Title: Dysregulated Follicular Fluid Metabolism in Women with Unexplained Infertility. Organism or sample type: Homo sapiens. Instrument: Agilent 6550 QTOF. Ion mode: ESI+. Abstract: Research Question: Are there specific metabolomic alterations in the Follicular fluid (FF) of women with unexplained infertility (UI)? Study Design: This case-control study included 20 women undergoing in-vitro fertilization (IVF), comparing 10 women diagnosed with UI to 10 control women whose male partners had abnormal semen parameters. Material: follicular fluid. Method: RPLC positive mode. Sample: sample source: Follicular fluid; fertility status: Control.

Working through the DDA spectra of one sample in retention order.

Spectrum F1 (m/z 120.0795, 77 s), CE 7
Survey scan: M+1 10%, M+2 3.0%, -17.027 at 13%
m/z 102.0471 | height 1
m/z 103.0529 | height 17 | assignment C8H7+ (NH3 lost)
m/z 104.0706 | height 2
m/z 118.0638 | height 2
m/z 120.0793 | height 100 | assignment C8H10N+ precursor
Interpretation: The ion is C8H10N+. Estimated probability 0.92.

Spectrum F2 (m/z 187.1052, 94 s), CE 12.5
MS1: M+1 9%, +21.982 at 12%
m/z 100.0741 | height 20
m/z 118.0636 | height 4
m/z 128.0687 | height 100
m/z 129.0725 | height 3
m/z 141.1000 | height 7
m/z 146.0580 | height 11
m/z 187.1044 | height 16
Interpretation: No annotation.

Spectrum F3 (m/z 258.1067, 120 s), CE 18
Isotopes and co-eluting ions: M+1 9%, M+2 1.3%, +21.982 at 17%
m/z 104.1059 | height 100 | assignment C5H14NO+ (C3H7O5P lost)
m/z 105.1098 | height 3
m/z 124.9980 | height 26 | assignment C2H6O4P+ (C6H15NO2 lost)
m/z 140.9564 | height 2
m/z 166.0604 | height 4 | assignment C5H13NO3P+ (C3H8O3 lost)
m/z 184.0703 | height 13
m/z 258.1055 | height 5 | assignment C8H21NO6P+ precursor
Interpretation: The ion is C8H21NO6P+. Estimated probability 1.00.

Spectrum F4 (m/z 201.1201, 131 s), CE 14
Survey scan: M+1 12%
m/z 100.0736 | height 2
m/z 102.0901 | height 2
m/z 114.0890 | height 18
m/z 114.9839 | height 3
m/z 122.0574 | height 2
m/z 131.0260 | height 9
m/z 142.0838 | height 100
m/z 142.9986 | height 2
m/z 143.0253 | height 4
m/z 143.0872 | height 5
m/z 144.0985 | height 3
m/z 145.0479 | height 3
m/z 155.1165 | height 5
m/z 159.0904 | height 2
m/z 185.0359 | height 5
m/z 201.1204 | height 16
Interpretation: No annotation.

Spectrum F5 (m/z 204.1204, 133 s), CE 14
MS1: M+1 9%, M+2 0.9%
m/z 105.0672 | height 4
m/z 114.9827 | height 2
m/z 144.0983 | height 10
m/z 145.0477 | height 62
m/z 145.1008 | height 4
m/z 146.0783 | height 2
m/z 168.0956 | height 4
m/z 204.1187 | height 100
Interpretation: Unknown.

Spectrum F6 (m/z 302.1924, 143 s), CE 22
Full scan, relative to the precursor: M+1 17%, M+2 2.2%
m/z 102.0902 | height 100 | assignment C5H12NO+
m/z 123.1151 | height 30 | assignment C9H15+ (C6H13NO5 lost)
m/z 128.1055 | height 4 | assignment C7H14NO+ (C8H14O4 lost)
m/z 302.1928 | height 10 | assignment C15H28NO5+ precursor
Interpretation: C15H28NO5+; most likely C15H27NO5 as [M+H]+. No structure assigned. Estimated probability 0.98.
Structure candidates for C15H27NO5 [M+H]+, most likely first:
- CC1(C)CC(OC(=O)CCC(=O)O)CC(C)(C)N1CCO (0.59)
- CC1(C)CC(O)CC(C)(C)N1CCOC(=O)CCC(=O)O (0.05)
- CCON1C(C)(C)CC(OC(=O)CCC(=O)O)CC1(C)C (0.04)
- CC(O)N1C(C)(C)CC(OC(=O)CCC(=O)O)CC1(C)C (0.03)
- not listed (0.29)

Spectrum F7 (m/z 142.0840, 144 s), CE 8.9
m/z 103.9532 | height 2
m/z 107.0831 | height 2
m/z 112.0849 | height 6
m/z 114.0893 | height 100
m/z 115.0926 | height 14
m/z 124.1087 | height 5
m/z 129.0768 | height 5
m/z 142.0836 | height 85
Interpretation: No annotation.

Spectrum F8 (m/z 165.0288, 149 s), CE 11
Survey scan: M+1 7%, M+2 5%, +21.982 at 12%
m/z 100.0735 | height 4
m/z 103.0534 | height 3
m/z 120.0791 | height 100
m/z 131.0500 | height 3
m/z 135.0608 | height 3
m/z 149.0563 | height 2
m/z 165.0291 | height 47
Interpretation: Unassigned.

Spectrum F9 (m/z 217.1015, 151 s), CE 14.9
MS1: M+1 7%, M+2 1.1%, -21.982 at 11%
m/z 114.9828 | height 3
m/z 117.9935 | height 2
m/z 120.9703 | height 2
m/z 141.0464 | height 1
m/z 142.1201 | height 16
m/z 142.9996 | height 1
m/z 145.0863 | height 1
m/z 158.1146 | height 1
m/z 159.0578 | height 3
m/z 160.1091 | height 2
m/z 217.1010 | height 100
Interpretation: No annotation.

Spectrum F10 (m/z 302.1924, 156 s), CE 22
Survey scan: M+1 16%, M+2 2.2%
m/z 101.0205 | height 3
m/z 102.0897 | height 100 | assignment C5H12NO+
m/z 103.0934 | height 2
m/z 123.1143 | height 32
m/z 128.1026 | height 3
m/z 302.1932 | height 15 | assignment C15H28NO5+ precursor
Interpretation: C15H28NO5+; most likely C15H27NO5 as [M+H]+. No structure assigned. Estimated probability 0.98.
Structure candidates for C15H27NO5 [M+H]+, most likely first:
- CC1(C)CC(OC(=O)CCC(=O)O)CC(C)(C)N1CCO (0.58)
- CC1(C)CC(O)CC(C)(C)N1CCOC(=O)CCC(=O)O (0.05)
- CCON1C(C)(C)CC(OC(=O)CCC(=O)O)CC1(C)C (0.04)
- CC(O)N1C(C)(C)CC(OC(=O)CCC(=O)O)CC1(C)C (0.03)
- not listed (0.30)

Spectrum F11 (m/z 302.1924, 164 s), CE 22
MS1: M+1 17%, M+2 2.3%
m/z 102.0900 | height 100 | assignment C5H12NO+
m/z 103.0933 | height 6
m/z 123.1150 | height 30 | assignment C9H15+ (C6H13NO5 lost)
m/z 128.1052 | height 5 | assignment C7H14NO+ (C8H14O4 lost)
m/z 147.9329 | height 3
m/z 157.1309 | height 2
m/z 241.1034 | height 2
m/z 242.1703 | height 3
m/z 302.1930 | height 11 | assignment C15H28NO5+ precursor
Interpretation: C15H28NO5+; most likely C15H27NO5 as [M+H]+. No structure assigned. Estimated probability 0.97.
Structure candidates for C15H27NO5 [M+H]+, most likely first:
- CC1(C)CC(OC(=O)CCC(=O)O)CC(C)(C)N1CCO (0.58)
- CC1(C)CC(O)CC(C)(C)N1CCOC(=O)CCC(=O)O (0.05)
- CCON1C(C)(C)CC(OC(=O)CCC(=O)O)CC1(C)C (0.04)
- CC(O)N1C(C)(C)CC(OC(=O)CCC(=O)O)CC1(C)C (0.03)
- not listed (0.30)

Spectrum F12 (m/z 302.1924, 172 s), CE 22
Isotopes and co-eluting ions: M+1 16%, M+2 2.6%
m/z 102.0900 | height 100 | assignment C5H12NO+
m/z 123.1145 | height 26
m/z 128.1059 | height 7 | assignment C7H14NO+ (C8H14O4 lost)
m/z 302.1940 | height 11 | assignment C15H28NO5+ precursor
Interpretation: C15H28NO5+; most likely C15H27NO5 as [M+H]+. No structure assigned. Estimated probability 0.98.
Structure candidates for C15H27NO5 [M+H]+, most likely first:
- CC1(C)CC(OC(=O)CCC(=O)O)CC(C)(C)N1CCO (0.58)
- CC1(C)CC(O)CC(C)(C)N1CCOC(=O)CCC(=O)O (0.05)
- CCON1C(C)(C)CC(OC(=O)CCC(=O)O)CC1(C)C (0.04)
- CC(O)N1C(C)(C)CC(OC(=O)CCC(=O)O)CC1(C)C (0.03)
- not listed (0.30)

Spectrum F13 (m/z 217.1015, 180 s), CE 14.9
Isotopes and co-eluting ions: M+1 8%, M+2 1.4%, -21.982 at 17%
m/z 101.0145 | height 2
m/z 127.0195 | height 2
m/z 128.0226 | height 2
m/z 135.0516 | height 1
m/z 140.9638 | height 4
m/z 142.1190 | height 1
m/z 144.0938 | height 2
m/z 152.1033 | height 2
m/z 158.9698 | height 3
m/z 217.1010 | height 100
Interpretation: Not annotated.

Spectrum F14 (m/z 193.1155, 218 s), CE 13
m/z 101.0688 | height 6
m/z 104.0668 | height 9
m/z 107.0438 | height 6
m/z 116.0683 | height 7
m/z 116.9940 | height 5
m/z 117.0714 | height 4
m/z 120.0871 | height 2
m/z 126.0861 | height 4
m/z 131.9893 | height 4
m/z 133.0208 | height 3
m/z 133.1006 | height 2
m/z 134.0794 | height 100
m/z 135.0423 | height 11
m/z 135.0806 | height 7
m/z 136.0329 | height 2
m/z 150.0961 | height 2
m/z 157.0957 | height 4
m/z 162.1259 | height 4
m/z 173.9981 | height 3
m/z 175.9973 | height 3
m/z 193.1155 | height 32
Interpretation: Not annotated.

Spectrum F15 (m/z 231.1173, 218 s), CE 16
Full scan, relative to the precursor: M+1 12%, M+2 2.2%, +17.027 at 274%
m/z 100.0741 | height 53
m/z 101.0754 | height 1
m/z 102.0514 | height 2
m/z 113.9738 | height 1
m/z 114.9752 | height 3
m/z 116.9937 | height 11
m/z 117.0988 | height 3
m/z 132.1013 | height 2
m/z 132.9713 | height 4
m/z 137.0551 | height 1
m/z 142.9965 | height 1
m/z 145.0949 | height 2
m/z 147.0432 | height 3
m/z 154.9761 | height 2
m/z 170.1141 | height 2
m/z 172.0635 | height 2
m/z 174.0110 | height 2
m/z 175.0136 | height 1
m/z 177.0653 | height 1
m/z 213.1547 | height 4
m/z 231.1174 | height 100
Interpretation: Unassigned.

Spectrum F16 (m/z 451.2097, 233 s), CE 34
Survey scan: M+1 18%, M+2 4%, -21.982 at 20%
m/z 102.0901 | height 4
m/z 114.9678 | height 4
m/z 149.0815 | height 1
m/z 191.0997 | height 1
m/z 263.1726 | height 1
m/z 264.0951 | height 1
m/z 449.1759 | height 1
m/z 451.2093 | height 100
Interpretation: Unknown.

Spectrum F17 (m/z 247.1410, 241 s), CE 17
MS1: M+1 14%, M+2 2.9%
m/z 118.0632 | height 7 | assignment C8H8N+ (C6H11NO2 lost)
m/z 142.0615 | height 5
m/z 144.0783 | height 20
m/z 146.0581 | height 100 | assignment C9H8NO+ (C5H11NO lost)
m/z 147.0611 | height 6
m/z 170.0565 | height 3
m/z 188.0682 | height 75 | assignment C11H10NO2+ (C3H9N lost)
m/z 189.0704 | height 3
Interpretation: The ion is C14H19N2O2+. Likely class: Carboxylic acids and derivatives. Estimated probability 1.00.

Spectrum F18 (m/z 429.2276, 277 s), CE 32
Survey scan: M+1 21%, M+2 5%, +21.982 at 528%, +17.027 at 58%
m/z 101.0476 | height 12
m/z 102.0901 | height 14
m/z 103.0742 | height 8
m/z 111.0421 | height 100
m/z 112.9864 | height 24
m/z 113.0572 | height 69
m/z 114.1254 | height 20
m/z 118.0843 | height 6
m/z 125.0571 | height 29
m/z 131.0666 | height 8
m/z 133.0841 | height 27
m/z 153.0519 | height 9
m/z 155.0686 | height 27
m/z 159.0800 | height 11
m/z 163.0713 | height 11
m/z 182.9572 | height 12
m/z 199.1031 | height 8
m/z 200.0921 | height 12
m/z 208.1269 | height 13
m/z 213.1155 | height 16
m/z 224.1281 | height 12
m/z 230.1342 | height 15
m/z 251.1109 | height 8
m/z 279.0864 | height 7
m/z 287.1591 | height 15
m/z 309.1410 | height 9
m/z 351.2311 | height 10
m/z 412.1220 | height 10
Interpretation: Not annotated.

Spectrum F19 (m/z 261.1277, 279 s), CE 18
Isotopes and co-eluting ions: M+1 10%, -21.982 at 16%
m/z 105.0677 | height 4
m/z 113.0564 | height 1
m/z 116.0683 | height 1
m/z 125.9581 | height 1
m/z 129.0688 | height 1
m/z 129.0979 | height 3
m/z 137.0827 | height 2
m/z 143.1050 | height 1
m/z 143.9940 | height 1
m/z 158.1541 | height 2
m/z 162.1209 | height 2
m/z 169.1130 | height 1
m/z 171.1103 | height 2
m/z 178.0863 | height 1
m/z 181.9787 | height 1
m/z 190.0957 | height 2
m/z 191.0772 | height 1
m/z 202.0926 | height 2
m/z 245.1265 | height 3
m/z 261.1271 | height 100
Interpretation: No annotation.

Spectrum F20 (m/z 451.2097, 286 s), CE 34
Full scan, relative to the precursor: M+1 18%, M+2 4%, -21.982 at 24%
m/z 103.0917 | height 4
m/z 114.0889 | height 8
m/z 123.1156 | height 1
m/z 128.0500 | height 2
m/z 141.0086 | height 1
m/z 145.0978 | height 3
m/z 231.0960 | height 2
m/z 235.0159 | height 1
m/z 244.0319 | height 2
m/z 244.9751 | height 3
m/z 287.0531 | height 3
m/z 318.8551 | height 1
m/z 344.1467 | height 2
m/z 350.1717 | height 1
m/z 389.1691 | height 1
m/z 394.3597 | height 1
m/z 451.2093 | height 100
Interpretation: Unknown.

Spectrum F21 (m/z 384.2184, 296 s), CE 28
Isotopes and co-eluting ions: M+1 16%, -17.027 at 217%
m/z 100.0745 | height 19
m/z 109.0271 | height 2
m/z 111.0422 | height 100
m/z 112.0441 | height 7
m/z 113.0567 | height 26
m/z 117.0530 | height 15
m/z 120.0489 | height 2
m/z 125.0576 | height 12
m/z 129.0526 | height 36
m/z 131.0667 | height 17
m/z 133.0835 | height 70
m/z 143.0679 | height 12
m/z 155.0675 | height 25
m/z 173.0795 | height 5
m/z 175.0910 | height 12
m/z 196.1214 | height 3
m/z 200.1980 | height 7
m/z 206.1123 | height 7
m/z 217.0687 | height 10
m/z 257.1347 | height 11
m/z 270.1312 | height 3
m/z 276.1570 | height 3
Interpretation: Unassigned.

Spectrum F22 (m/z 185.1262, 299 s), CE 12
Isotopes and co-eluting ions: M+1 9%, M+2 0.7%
m/z 100.0741 | height 6 | assignment C5H10NO+ (C4H7NO lost)
m/z 125.1046 | height 15
m/z 126.0896 | height 100 | assignment C7H12NO+ (C2H5NO lost)
m/z 127.0937 | height 5
m/z 143.1146 | height 12
m/z 185.1244 | height 12
Interpretation: The ion is C9H17N2O2+. Estimated probability 0.99.
Structure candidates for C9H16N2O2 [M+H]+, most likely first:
- N-[3-(2-oxopyrrolidin-1-yl)propyl]acetamide, CC(=O)NCCCN1CCCC1=O (0.46)
- not listed (0.54)
